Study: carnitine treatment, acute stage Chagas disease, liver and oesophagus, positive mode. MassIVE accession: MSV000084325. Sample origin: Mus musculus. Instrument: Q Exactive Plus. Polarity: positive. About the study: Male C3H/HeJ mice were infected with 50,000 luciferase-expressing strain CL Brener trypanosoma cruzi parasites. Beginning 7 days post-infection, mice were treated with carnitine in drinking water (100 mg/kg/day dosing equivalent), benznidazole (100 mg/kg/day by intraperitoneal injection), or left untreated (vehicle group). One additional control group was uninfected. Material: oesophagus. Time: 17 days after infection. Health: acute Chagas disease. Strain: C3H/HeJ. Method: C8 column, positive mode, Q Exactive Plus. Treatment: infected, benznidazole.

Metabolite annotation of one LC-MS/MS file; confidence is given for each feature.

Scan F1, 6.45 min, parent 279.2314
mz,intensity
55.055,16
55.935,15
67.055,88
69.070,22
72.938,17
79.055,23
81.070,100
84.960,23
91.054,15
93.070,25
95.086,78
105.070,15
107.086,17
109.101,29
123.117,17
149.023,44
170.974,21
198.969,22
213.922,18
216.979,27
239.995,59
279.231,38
Composition C18H31O2+; not identified further. Likely class: Fatty Acyls. Estimated probability 1.00.
Annotated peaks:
- 55.055 C4H7+
- 67.055 C5H7+
- 69.070 C5H9+
- 79.055 C6H7+
- 81.070 C6H9+
- 91.054 C7H7+
- 93.070 C7H9+
- 95.086 C7H11+
- 105.070 C8H9+
- 107.086 C8H11+
- 109.101 C8H13+
- 123.117 C9H15+
- 279.231 C18H31O2+ precursor

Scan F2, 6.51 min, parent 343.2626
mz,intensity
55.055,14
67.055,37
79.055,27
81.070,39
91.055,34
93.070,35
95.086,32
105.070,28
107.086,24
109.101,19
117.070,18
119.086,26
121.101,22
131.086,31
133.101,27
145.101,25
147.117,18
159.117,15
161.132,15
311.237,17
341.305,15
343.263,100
Composition C23H35O2+; not identified further. Likely class: Fatty Acyls. Estimated probability 1.00.
Annotated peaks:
- 55.055 C4H7+
- 67.055 C5H7+
- 79.055 C6H7+
- 81.070 C6H9+
- 91.055 C7H7+
- 93.070 C7H9+
- 95.086 C7H11+
- 105.070 C8H9+
- 107.086 C8H11+
- 109.101 C8H13+
- 117.070 C9H9+
- 119.086 C9H11+
- 131.086 C10H11+
- 133.101 C10H13+
- 145.101 C11H13+
- 147.117 C11H15+
- 159.117 C12H15+
- 161.132 C12H17+
- 311.237 C22H31O+ (CH4O lost)
- 343.263 C23H35O2+ precursor

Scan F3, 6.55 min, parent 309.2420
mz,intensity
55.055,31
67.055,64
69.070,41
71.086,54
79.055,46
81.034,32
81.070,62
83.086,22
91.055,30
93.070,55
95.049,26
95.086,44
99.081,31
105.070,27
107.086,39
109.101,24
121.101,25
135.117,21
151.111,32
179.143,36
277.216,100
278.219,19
Composition C19H33O3+; not identified further. Likely class: Fatty Acyls. Estimated probability 1.00.
Annotated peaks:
- 55.055 C4H7+
- 67.055 C5H7+
- 69.070 C5H9+
- 71.086 C5H11+
- 79.055 C6H7+
- 81.034 C5H5O+
- 81.070 C6H9+
- 83.086 C6H11+
- 91.055 C7H7+
- 93.070 C7H9+
- 95.049 C6H7O+
- 95.086 C7H11+
- 99.081 C6H11O+
- 105.070 C8H9+
- 107.086 C8H11+
- 109.101 C8H13+
- 135.117 C10H15+
- 151.111 C10H15O+
- 179.143 C12H19O+
- 277.216 C18H29O2+ (CH4O lost)
